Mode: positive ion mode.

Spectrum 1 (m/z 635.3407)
1. 314.1709  100% "C14H24N3O5+"
2. 217.1188  59% "C9H17N2O4+"
3. 86.0967  22% "C5H12N+"
4. 296.1600  12% "C14H22N3O4+"
5. 126.0552  7% "C6H8NO2+"
6. 211.1448  7% "C11H19N2O2+"
7. 183.1498  6% "C10H19N2O+"
8. 419.2299  6% "C21H31N4O5+"
9. 195.1130  6% "C10H15N2O2+"
10. 427.2551  5% "C20H35N4O6+"
11. 199.1082  5% "C9H15N2O3+"
12. 98.0602  5% "C5H8NO+"
13. 617.3294  5% "C30H45N6O8+"
14. 391.2359  5%
15. 536.2458  4%
16. 294.1818  3%
17. 167.1178  3%
18. 181.0981  2%
19. 268.1659  2%
20. 209.0925  2%
21. 84.0809  2%
Best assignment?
Likely formula C30H46N6O9 ([M+H]+, ion C30H47N6O9+). Likely class: Polypeptides. Observed at 2.5 min.
Structure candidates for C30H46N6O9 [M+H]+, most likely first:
CC(C)CC(NC(=O)C1CCCN1C(=O)C1CCC(=O)N1)C(=O)N1CCCC1C(=O)N1CCCC1C(=O)NC(C(=O)O)C(C)O (in silico) 13%
CCC(C)C(NC(=O)C1CCCN1C(=O)C1CCC(=O)N1)C(=O)N1CCCC1C(=O)N1CCCC1C(=O)NC(C(=O)O)C(C)O (in silico) 3%
none of these 84%

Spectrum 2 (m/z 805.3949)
1. 527.2830  100%
2. 226.1191  27% "C10H16N3O3+"
3. 251.1212  12%
4. 430.2304  11%
5. 428.2144  10% "C18H30N5O7+"
6. 323.1716  8%
7. 101.0712  7% "C4H9N2O+"
8. 115.0869  7% "C5H11N2O+"
9. 126.0553  7% "C6H8NO2+"
10. 118.0863  7% "C5H12NO2+"
11. 315.1664  6%
12. 98.0604  6% "C5H8NO+"
13. 198.1238  6% "C9H16N3O2+"
14. 279.1152  5%
15. 195.1135  4%
16. 104.0531  4% "C4H10NS+"
17. 331.1617  4%
18. 313.1497  4%
19. 305.1604  4%
20. 206.1004  4%
21. 805.3915  3% "C37H57N8O10S+ (precursor)"
22. 84.0447  3%
23. 410.2041  3%
24. 120.0811  3%
25. 216.0985  3%
26. 86.0967  3%
27. 110.0716  3%
28. 167.1180  2%
Identity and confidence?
Likely formula C37H56N8O10S ([M+H]+, ion C37H57N8O10S+). Observed at 2.5 min.
Structure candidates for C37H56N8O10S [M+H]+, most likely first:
CSCCC(N)C(=O)NC(Cc1ccccc1)C(=O)N1CCCC1C(=O)N1CCCC1C(=O)NC(CCC(N)=O)C(=O)NC(CO)C(=O)NC(C(=O)O)C(C)C (in silico) 19%
none of these 81%

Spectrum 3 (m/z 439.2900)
1. 211.1444  100% "C11H19N2O2+"
2. 183.1494  92% "C10H19N2O+"
3. 86.0966  61% "C5H12N+"
4. 229.1550  57% "C11H21N2O3+"
5. 326.2076  50% "C16H28N3O4+"
6. 439.2921  25% "C22H39N4O5+ (precursor)"
7. 116.0707  25% "C5H10NO2+"
8. 324.2283  24% "C17H30N3O3+"
9. 98.0602  13% "C5H8NO+"
10. 126.0551  11% "C6H8NO2+"
11. 195.1131  2%
What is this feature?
Likely formula C22H38N4O5 ([M+H]+, ion C22H39N4O5+). Likely class: Polypeptides. Observed at 2.5 min.
Structure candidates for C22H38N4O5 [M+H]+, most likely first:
CC(C)CC(N)C(=O)N1CCCC1C(=O)NC(CC(C)C)C(=O)N1CCCC1C(=O)O (in silico) 7%
CCC(C)C(N)C(=O)N1CCCC1C(=O)NC(CC(C)C)C(=O)N1CCCC1C(=O)O (in silico) 4%
CCC(C)C(NC(=O)C1CCCN1C(=O)C(N)CC(C)C)C(=O)N1CCCC1C(=O)O (in silico) 3%
none of these 86%

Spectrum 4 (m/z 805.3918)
1. 527.2831  100%
2. 226.1191  25% "C10H16N3O3+"
3. 251.1217  12%
4. 430.2308  11%
5. 428.2159  10%
6. 101.0711  7% "C4H9N2O+"
7. 115.0868  7% "C5H11N2O+"
8. 323.1722  7%
9. 126.0551  7% "C6H8NO2+"
10. 315.1660  6%
11. 279.1165  6%
12. 195.1135  6%
13. 198.1237  6% "C9H16N3O2+"
14. 98.0604  6% "C5H8NO+"
15. 313.1504  5%
16. 84.0447  5% "C4H6NO+"
17. 118.0868  5% "C5H12NO2+"
18. 206.0998  4%
19. 104.0530  4%
20. 305.1606  3%
21. 120.0812  3%
22. 216.0984  3%
23. 331.1608  3%
24. 410.2046  3%
25. 805.4034  3%
26. 509.2728  2%
27. 198.0874  2%
28. 333.1780  2%
Annotation?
Likely formula C37H56N8O10S ([M+H]+, ion C37H57N8O10S+). Observed at 2.5 min.
Structure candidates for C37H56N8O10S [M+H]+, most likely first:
CSCCC(N)C(=O)NC(Cc1ccccc1)C(=O)N1CCCC1C(=O)N1CCCC1C(=O)NC(CCC(N)=O)C(=O)NC(CO)C(=O)NC(C(=O)O)C(C)C (in silico) 19%
none of these 81%

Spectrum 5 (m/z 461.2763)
1. 461.2752  100% "C22H38N4NaO5+ (precursor)"
2. 364.2217  32% "C17H31N3NaO4+"
3. 251.1337  13%
4. 110.0715  10% "C5H8N3+"
5. 348.1902  7% "C16H27N3NaO4+"
6. 318.2155  7% "C16H29N3NaO2+"
7. 223.1560  5% "C11H19N4O+"
8. 154.0840  5% "C6H13NNaO2+"
9. 138.0528  4% "C5H9NNaO2+"
10. 233.1264  3% "C11H18N2NaO2+"
11. 178.1342  3% "C10H16N3+"
12. 86.0967  2% "C5H12N+"
13. 183.1499  2% "C10H19N2O+"
14. 346.2121  1%
15. 433.2803  1% "C21H38N4NaO4+"
16. 364.1873  1%
17. 328.2001  1%
18. 206.1287  1%
19. 120.0800  1%
20. 217.1329  1%
21. 211.1440  1%
22. 235.1050  1%
What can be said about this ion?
Likely formula C22H38N4O5 ([M+Na]+, ion C22H38N4NaO5+). Likely class: Polypeptides. Observed at 2.5 min.
Structure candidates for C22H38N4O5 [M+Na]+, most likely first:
CC(C)CC(N)C(=O)N1CCCC1C(=O)NC(CC(C)C)C(=O)N1CCCC1C(=O)O (in silico) 7%
CCC(C)C(NC(=O)C1CCCN1C(=O)C(N)CC(C)C)C(=O)N1CCCC1C(=O)O (in silico) 5%
CCC(C)C(N)C(=O)N1CCCC1C(=O)NC(CC(C)C)C(=O)N1CCCC1C(=O)O (in silico) 3%
none of these 85%

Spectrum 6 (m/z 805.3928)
1. 527.2832  100%
2. 226.1191  24% "C10H16N3O3+"
3. 251.1218  14%
4. 430.2305  11%
5. 115.0868  8% "C5H11N2O+"
6. 323.1717  8% "C15H23N4O4+"
7. 101.0712  8% "C4H9N2O+"
8. 126.0551  7% "C6H8NO2+"
9. 279.1164  7%
10. 315.1663  6%
11. 98.0603  6% "C5H8NO+"
12. 428.2148  6%
13. 198.1239  5% "C9H16N3O2+"
14. 118.0865  5% "C5H12NO2+"
15. 84.0446  5% "C4H6NO+"
16. 313.1514  5%
17. 410.2044  5% "C18H28N5O6+"
18. 195.1129  5%
19. 104.0530  4% "C4H10NS+"
20. 206.1002  4%
21. 305.1614  4% "C15H21N4O3+"
22. 120.0810  3%
23. 216.0982  2%
24. 198.0876  2%
25. 509.2687  2%
26. 167.1182  2%
Annotation?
Likely formula C37H56N8O10S ([M+H]+, ion C37H57N8O10S+). Observed at 2.6 min.
Structure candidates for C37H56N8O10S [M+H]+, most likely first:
CSCCC(N)C(=O)NC(Cc1ccccc1)C(=O)N1CCCC1C(=O)N1CCCC1C(=O)NC(CCC(N)=O)C(=O)NC(CO)C(=O)NC(C(=O)O)C(C)C (in silico) 19%
none of these 81%

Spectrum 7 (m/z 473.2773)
1. 360.1927  100% "C19H26N3O4+"
2. 263.1391  100% "C14H19N2O3+"
3. 183.1495  64% "C10H19N2O+"
4. 211.1446  60% "C11H19N2O2+"
5. 217.1341  52% "C13H17N2O+"
6. 86.0966  46% "C5H12N+"
7. 120.0810  41% "C8H10N+"
8. 229.1551  38% "C11H21N2O3+"
9. 245.1289  29% "C14H17N2O2+"
10. 326.2078  28% "C16H28N3O4+"
11. 126.0552  25% "C6H8NO2+"
12. 98.0602  24% "C5H8NO+"
13. 473.2781  19% "C25H37N4O5+ (precursor)"
14. 195.1132  8% "C10H15N2O2+"
15. 110.0714  4% "C5H8N3+"
16. 116.0707  4%
17. 84.0809  3%
18. 129.1024  3%
19. 166.0865  3%
20. 167.1188  3%
21. 243.1344  3%
22. 308.1970  2%
Identity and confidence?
Likely formula C25H36N4O5 ([M+H]+, ion C25H37N4O5+). Likely class: Polypeptides. Observed at 2.6 min.
Structure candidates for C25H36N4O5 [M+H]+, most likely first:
CCC(C)C(N)C(=O)N1CCCC1C(=O)N1CCCC1C(=O)NC(Cc1ccccc1)C(=O)O (in silico) 10%
CC(C)CC(N)C(=O)N1CCCC1C(=O)N1CCCC1C(=O)NC(Cc1ccccc1)C(=O)O (in silico) 8%
none of these 82%

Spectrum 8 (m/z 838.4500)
1. 155.0818  100% "C7H11N2O2+"
2. 183.1496  96% "C10H19N2O+"
3. 337.2238  75% "C17H29N4O3+"
4. 230.1141  54% "C9H16N3O4+"
5. 838.4481  45% "C41H60N9O10+ (precursor)"
6. 594.3266  39%
7. 252.1348  34% "C12H18N3O3+"
8. 365.2193  34%
9. 217.1341  29% "C13H17N2O+"
10. 240.1711  21% "C12H22N3O2+"
11. 284.1239  18% "C12H18N3O5+"
12. 245.1291  14% "C14H17N2O2+"
13. 127.0867  12% "C6H11N2O+"
14. 213.0875  10% "C9H13N2O4+"
15. 86.0966  8% "C5H12N+"
16. 609.3392  8%
17. 577.2999  7%
18. 120.0807  6% "C8H10N+"
19. 397.2110  6% "C19H25N8O2+"
20. 235.1191  6% "C11H15N4O2+"
21. 268.1664  6% "C13H22N3O3+"
22. 211.1447  4% "C11H19N2O2+"
23. 110.0716  4% "C5H8N3+"
24. 138.1284  4% "C9H16N+"
25. 133.0610  4%
26. 186.1244  4%
27. 581.3510  4%
28. 434.2806  4%
Best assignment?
Likely formula C41H59N9O10 ([M+H]+, ion C41H60N9O10+). Likely class: Peptidomimetics. Observed at 2.6 min.
Structure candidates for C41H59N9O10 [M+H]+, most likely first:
CCC(C)C(NC(=O)C1CCCN1C(=O)CNC(=O)C1CCCN1C(=O)C(Cc1ccccc1)NC(=O)C1CCCN1)C(=O)N1CCCC1C(=O)NC(CC(N)=O)C(=O)O 45%
CC(C)CC(NC(=O)C1CCCN1C(=O)CNC(=O)C1CCCN1C(=O)C(Cc1ccccc1)NC(=O)C1CCCN1)C(=O)N1CCCC1C(=O)NC(CC(N)=O)C(=O)O (in silico) 4%
none of these 51%

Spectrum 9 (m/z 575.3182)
1. 575.3176  100% "C26H44N6NaO7+ (precursor)"
2. 462.2330  43% "C20H33N5NaO6+"
3. 365.1800  13% "C15H26N4NaO5+"
4. 445.2061  6% "C20H30N4NaO6+"
5. 558.2896  5% "C26H41N5NaO7+"
6. 235.1047  5%
7. 348.1900  5% "C16H27N3NaO4+"
8. 222.1222  4% "C9H17N3NaO2+"
9. 268.1268  3% "C10H19N3NaO4+"
10. 86.0966  3% "C5H12N+"
11. 138.0527  3% "C5H9NNaO2+"
12. 348.1524  1%
13. 250.1169  1%
14. 110.0710  1%
15. 347.1699  1%
16. 461.2519  1%
17. 183.1487  1%
18. 120.0806  1%
19. 155.0423  1%
20. 217.0955  1%
What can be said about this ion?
Likely formula C26H44N6O7 ([M+Na]+, ion C26H44N6NaO7+). Likely class: Polypeptides. Observed at 2.6 min.
Structure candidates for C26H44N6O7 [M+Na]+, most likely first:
CCC(C)C(NC(=O)C(N)CC(N)=O)C(=O)N1CCCC1C(=O)N1CCCC1C(=O)NC(CC(C)C)C(=O)O 43%
CCC(C)C(NC(=O)C1CCCN1C(=O)C1CCCN1C(=O)C(NC(=O)C(N)CC(N)=O)C(C)CC)C(=O)O (in silico) 3%
none of these 54%

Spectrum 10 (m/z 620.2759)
1. 217.1340  100% "C13H17N2O+"
2. 245.1287  70% "C14H17N2O2+"
3. 360.1924  28%
4. 116.0707  27% "C5H10NO2+"
5. 185.0923  18% "C8H13N2O3+"
6. 233.0957  17%
7. 261.0904  14%
8. 263.1391  11% "C14H19N2O3+"
9. 167.0817  10% "C8H11N2O2+"
10. 340.1330  10%
11. 120.0810  9% "C8H10N+"
12. 358.1426  4%
13. 459.2066  3%
14. 243.0798  3%
15. 505.2114  3%
16. 102.0552  2%
17. 257.0956  2%
18. 477.2164  2%
Annotation?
Likely formula C29H41N5O8S ([M+H]+, ion C29H42N5O8S+). Likely class: Polypeptides. Observed at 2.7 min.
Structure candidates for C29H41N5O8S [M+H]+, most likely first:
CSCCC(NC(=O)C(N)CCC(=O)O)C(=O)N1CCCC1C(=O)NC(Cc1ccccc1)C(=O)N1CCCC1C(=O)O (in silico) 23%
none of these 77%

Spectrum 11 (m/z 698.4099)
1. 226.1191  100% "C10H16N3O3+"
2. 698.4095  85% "C32H56N7O10+ (precursor)"
3. 101.0711  64% "C4H9N2O+"
4. 197.1288  41% "C10H17N2O2+"
5. 339.2036  36% "C16H27N4O4+"
6. 84.0446  29% "C4H6NO+"
7. 169.1338  25% "C9H17N2O+"
8. 115.0868  25% "C5H11N2O+"
9. 86.0966  23% "C5H12N+"
10. 567.3151  23% "C26H43N6O8+"
11. 438.2725  22% "C21H36N5O5+"
12. 325.1867  22%
13. 198.1243  20% "C9H16N3O2+"
14. 243.1340  18% "C11H19N2O4+"
15. 599.3416  16% "C27H47N6O9+"
16. 102.0552  15% "C4H8NO2+"
17. 468.2459  14% "C21H34N5O7+"
18. 307.1758  12% "C14H27O7+"
19. 214.1550  12% "C10H20N3O2+"
20. 187.1080  11% "C8H15N2O3+"
21. 410.2780  11%
22. 225.1241  9% "C11H17N2O3+"
23. 196.1440  8% "C10H18N3O+"
24. 215.1403  8% "C10H19N2O3+"
25. 155.0817  8% "C7H11N2O2+"
26. 242.1503  8% "C11H20N3O3+"
27. 129.0658  7% "C5H9N2O2+"
28. 371.1921  6%
Which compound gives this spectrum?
Likely formula C32H55N7O10 ([M+H]+, ion C32H56N7O10+). Likely class: Carboxylic acids and derivatives. Observed at 2.7 min.

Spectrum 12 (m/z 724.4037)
1. 183.1495  100% "C10H19N2O+"
2. 337.2238  94% "C17H29N4O3+"
3. 155.0818  79% "C7H11N2O2+"
4. 365.2192  72% "C18H29N4O4+"
5. 480.2823  69% "C23H38N5O6+"
6. 252.1345  35% "C12H18N3O3+"
7. 217.1343  29% "C13H17N2O+"
8. 724.4071  21% "C37H54N7O8+ (precursor)"
9. 240.1711  20% "C12H22N3O2+"
10. 211.1444  19% "C11H19N2O2+"
11. 245.1291  16% "C14H17N2O2+"
12. 609.3407  16% "C32H45N6O6+"
13. 127.0867  11% "C6H11N2O+"
14. 116.0706  8% "C5H10NO2+"
15. 120.0809  8% "C8H10N+"
16. 86.0966  7% "C5H12N+"
17. 268.1641  6%
18. 326.2079  6% "C16H28N3O4+"
19. 183.0765  5% "C8H11N2O3+"
20. 229.1550  4% "C11H21N2O3+"
21. 399.2038  4% "C21H27N4O4+"
22. 627.3480  3%
23. 250.1552  3%
24. 383.2291  3%
25. 581.3466  3%
26. 397.2462  2%
27. 342.1817  2%
What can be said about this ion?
Likely formula C37H53N7O8 ([M+H]+, ion C37H54N7O8+). Likely class: Polypeptides. Observed at 2.8 min.
Structure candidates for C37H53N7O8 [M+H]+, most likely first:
CCC(C)C(NC(=O)C1CCCN1C(=O)CNC(=O)C1CCCN1C(=O)C(Cc1ccccc1)NC(=O)C1CCCN1)C(=O)N1CCCC1C(=O)O (in silico) 15%
CC(C)CC(NC(=O)C1CCCN1C(=O)CNC(=O)C1CCCN1C(=O)C(Cc1ccccc1)NC(=O)C1CCCN1)C(=O)N1CCCC1C(=O)O (in silico) 3%
none of these 82%

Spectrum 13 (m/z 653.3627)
1. 226.1191  100% "C10H16N3O3+"
2. 340.1623  75% "C14H22N5O5+"
3. 115.0867  41% "C5H11N2O+"
4. 453.2462  33% "C20H33N6O6+"
5. 86.0966  23% "C5H12N+"
6. 635.3531  22% "C29H47N8O8+"
7. 522.2678  18% "C23H36N7O7+"
8. 198.1237  18% "C9H16N3O2+"
9. 425.2537  15% "C23H37O7+"
10. 653.3604  15% "C29H49N8O9+ (precursor)"
11. 243.1094  11% "C9H15N4O4+"
12. 636.3366  11% "C29H46N7O9+"
13. 618.3240  10% "C29H44N7O8+"
14. 312.1651  10% "C12H26NO8+"
15. 323.1358  10%
16. 101.0712  9% "C4H9N2O+"
17. 228.1351  9% "C10H18N3O3+"
18. 408.2282  9%
19. 173.1287  8% "C8H17N2O2+"
20. 226.0827  8% "C9H12N3O4+"
21. 200.1394  8% "C9H18N3O2+"
22. 297.1557  8%
23. 295.1408  7% "C13H19N4O4+"
24. 84.0446  7% "C4H6NO+"
25. 183.1496  7% "C10H19N2O+"
26. 225.0996  6%
27. 280.1661  6% "C14H22N3O3+"
28. 183.1129  6% "C9H15N2O2+"
Best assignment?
Likely formula C29H48N8O9 ([M+H]+, ion C29H49N8O9+). Likely class: Carboxylic acids and derivatives. Observed at 2.8 min.

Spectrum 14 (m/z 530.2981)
1. 229.1551  100% "C11H21N2O3+"
2. 155.0818  31% "C7H11N2O2+"
3. 127.0868  27% "C6H11N2O+"
4. 120.0809  13% "C8H10N+"
5. 302.1496  5% "C16H20N3O3+"
6. 376.2235  5% "C20H30N3O4+"
7. 284.1393  4%
8. 183.1495  4%
9. 217.1340  3%
10. 530.3021  3% "C27H40N5O6+ (precursor)"
11. 245.1288  3%
Best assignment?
Likely formula C27H39N5O6 ([M+H]+, ion C27H40N5O6+). Likely class: Polypeptides. Observed at 2.8 min.
Structure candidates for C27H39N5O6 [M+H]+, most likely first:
CCC(C)C(NC(=O)C1CCCN1C(=O)C(Cc1ccccc1)NC(=O)C1CCCN1C(=O)CN)C(=O)O 49%
CC(C)CC(NC(=O)C1CCCN1C(=O)C(Cc1ccccc1)NC(=O)C1CCCN1C(=O)CN)C(=O)O 21%
none of these 30%

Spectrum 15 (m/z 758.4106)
1. 183.1494  100% "C10H19N2O+"
2. 457.2661  53% "C21H37N4O7+"
3. 155.0817  43% "C7H11N2O2+"
4. 127.0867  37% "C6H11N2O+"
5. 211.1446  37% "C11H19N2O2+"
6. 758.4042  34% "C37H56N7O10+ (precursor)"
7. 229.1195  27%
8. 217.1342  26% "C13H17N2O+"
9. 344.1826  22%
10. 86.0967  22% "C5H12N+"
11. 340.1886  19% "C17H22N7O+"
12. 227.1016  17% "C8H13N5O3+•"
13. 120.0809  17% "C8H10N+"
14. 284.1400  16% "C16H18N3O2+"
15. 229.1551  13% "C11H21N2O3+"
16. 183.1134  12% "C9H15N2O2+"
17. 215.1398  12% "C10H19N2O3+"
18. 245.1286  10% "C14H17N2O2+"
19. 641.3303  9% "C32H45N6O8+"
20. 199.1075  9% "C9H15N2O3+"
21. 247.1296  9%
22. 371.2089  8% "C20H27N4O3+"
23. 588.3027  8% "C29H42N5O8+"
24. 169.1329  7% "C9H17N2O+"
25. 302.1500  5% "C16H20N3O3+"
26. 399.2030  5%
27. 118.0860  4% "C5H12NO2+"
28. 243.1346  4% "C11H19N2O4+"
Best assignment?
Likely formula C37H55N7O10 ([M+H]+, ion C37H56N7O10+). Likely class: Polypeptides. Observed at 3.0 min.

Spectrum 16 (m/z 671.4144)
1. 473.2767  100% "C25H37N4O5+"
2. 120.0810  22% "C8H10N+"
3. 217.1341  22% "C13H17N2O+"
4. 245.1296  16% "C14H17N2O2+"
5. 376.2242  13% "C20H30N3O4+"
6. 110.0715  13% "C5H8N3+"
7. 279.1702  11% "C15H23N2O3+"
8. 126.0552  10% "C6H8NO2+"
9. 360.1927  9% "C19H26N3O4+"
10. 86.0964  7% "C5H12N+"
11. 263.1395  6% "C14H19N2O3+"
12. 98.0603  6% "C5H8NO+"
13. 183.1497  6% "C10H19N2O+"
14. 195.1133  5% "C10H15N2O2+"
15. 251.1504  5% "C12H19N4O2+"
16. 671.4172  4% "C35H55N6O7+ (precursor)"
17. 199.1447  2%
18. 223.1553  2%
19. 171.1493  2%
20. 342.1824  2%
Identity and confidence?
Likely formula C35H54N6O7 ([M+H]+, ion C35H55N6O7+). Likely class: Polypeptides. Observed at 3.1 min.
Structure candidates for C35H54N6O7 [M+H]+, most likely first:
CC(C)CC(NC(=O)C(Cc1ccccc1)NC(=O)C1CCCN1C(=O)C1CCCN1C(=O)C(NC(=O)C(N)C(C)C)C(C)C)C(=O)O 47%
CCC(C)C(NC(=O)C(Cc1ccccc1)NC(=O)C1CCCN1C(=O)C1CCCN1C(=O)C(NC(=O)C(N)C(C)C)C(C)C)C(=O)O (in silico) 3%
none of these 50%

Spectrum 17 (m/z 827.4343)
1. 120.0809  100% "C8H10N+"
2. 827.4313  93% "C40H59N8O11+ (precursor)"
3. 217.1341  72% "C13H17N2O+"
4. 245.1311  53%
5. 342.1820  36% "C19H24N3O3+"
6. 583.3255  30%
7. 98.0602  25% "C5H8NO+"
8. 195.1131  23% "C10H15N2O2+"
9. 126.0551  23% "C6H8NO2+"
10. 455.2652  23%
11. 427.2697  18%
12. 86.0966  16% "C5H12N+"
13. 233.1651  13% "C14H21N2O+"
14. 209.0923  13% "C10H13N2O3+"
15. 472.2925  11%
16. 358.2144  10% "C22H30O4+•"
17. 167.1186  10% "C9H15N2O+"
18. 355.1641  8%
19. 84.0447  7% "C4H6NO+"
20. 181.0976  7% "C9H13N2O2+"
21. 208.1085  7% "C10H14N3O2+"
22. 101.0713  7% "C4H9N2O+"
23. 148.0609  7% "C5H10NO4+"
24. 486.2732  7%
25. 306.1447  7% "C15H20N3O4+"
26. 555.3286  5%
27. 102.0552  3%
28. 229.1555  3%
What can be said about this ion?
Likely formula C40H58N8O11 ([M+H]+, ion C40H59N8O11+). Observed at 3.2 min.

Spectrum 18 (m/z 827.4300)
1. 827.4308  100% "C40H59N8O11+ (precursor)"
2. 120.0809  93% "C8H10N+"
3. 217.1341  71% "C13H17N2O+"
4. 245.1315  56%
5. 583.3259  41%
6. 342.1822  41% "C19H24N3O3+"
7. 126.0551  27% "C6H8NO2+"
8. 195.1131  22% "C10H15N2O2+"
9. 98.0603  22% "C5H8NO+"
10. 455.2660  22%
11. 427.2703  22%
12. 86.0967  18% "C5H12N+"
13. 209.0923  15% "C10H13N2O3+"
14. 472.2946  14%
15. 233.1662  11%
16. 358.2153  11%
17. 167.1186  10% "C9H15N2O+"
18. 101.0712  10% "C4H9N2O+"
19. 355.1637  8% "C16H19N8O2+"
20. 148.0607  8% "C5H10NO4+"
21. 181.0977  8% "C9H13N2O2+"
22. 375.2392  4%
23. 486.2707  4%
24. 84.0448  4%
25. 453.2145  3%
26. 103.0544  3%
27. 555.3328  3%
28. 242.1499  3%
Best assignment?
Likely formula C40H58N8O11 ([M+H]+, ion C40H59N8O11+). Observed at 3.2 min.

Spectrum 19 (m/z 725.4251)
1. 197.1287  100% "C10H17N2O2+"
2. 169.1338  71% "C9H17N2O+"
3. 296.1966  49% "C15H26N3O3+"
4. 230.1136  32% "C9H16N3O4+"
5. 707.4099  19%
6. 725.4197  15% "C38H57N6O8+ (precursor)"
7. 298.1756  14%
8. 212.1031  13% "C9H14N3O3+"
9. 213.0871  11% "C9H13N2O4+"
10. 395.2656  11%
11. 101.0710  11% "C4H9N2O+"
12. 199.1077  10% "C9H15N2O3+"
13. 397.2433  10%
14. 119.0817  10% "C4H11N2O2+"
15. 430.2307  9% "C18H32N5O7+"
16. 171.1496  9% "C9H19N2O+"
17. 496.3109  9%
18. 608.3420  8%
19. 280.1663  8% "C14H22N3O3+"
20. 331.1619  8% "C13H23N4O6+"
21. 201.1235  8% "C9H17N2O3+"
22. 367.2708  5% "C19H35N4O3+"
23. 199.1445  4% "C10H19N2O2+"
24. 184.1082  4% "C8H14N3O2+"
25. 379.2355  4% "C19H31N4O4+"
26. 181.0975  4%
27. 183.1134  4%
28. 129.0657  3%
What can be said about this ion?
The ion is C38H57N6O8+. Another ion of the same compound would help confirm this. Observed at 3.3 min.

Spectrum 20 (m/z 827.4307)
1. 827.4315  100% "C40H59N8O11+ (precursor)"
2. 120.0808  96% "C8H10N+"
3. 217.1337  71% "C13H17N2O+"
4. 245.1311  54%
5. 583.3214  50%
6. 342.1816  44% "C19H24N3O3+"
7. 455.2669  29%
8. 126.0550  24% "C6H8NO2+"
9. 195.1130  19% "C10H15N2O2+"
10. 98.0604  16% "C5H8NO+"
11. 358.2132  10% "C20H28N3O3+"
12. 233.1650  10% "C14H21N2O+"
13. 181.0981  10% "C9H13N2O2+"
14. 209.0928  10% "C10H13N2O3+"
15. 86.0965  10% "C5H12N+"
16. 148.0603  10% "C5H10NO4+"
17. 167.1181  10% "C9H15N2O+"
18. 427.2688  9% "C23H39O7+"
19. 84.0447  9% "C4H6NO+"
20. 101.0708  6% "C4H9N2O+"
21. 472.2865  6%
22. 618.6199  5%
23. 208.1083  5% "C10H14N3O2+"
24. 496.9805  5%
25. 636.6772  5%
26. 261.1592  5% "C15H21N2O2+"
27. 127.1681  4%
Best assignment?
Likely formula C40H58N8O11 ([M+H]+, ion C40H59N8O11+). Observed at 3.4 min.

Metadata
Sample origin: Bacillus subtilis
MS platform: Q Exactive
Medium: LB
Dataset: Bacilus subtilis fungus interaction II
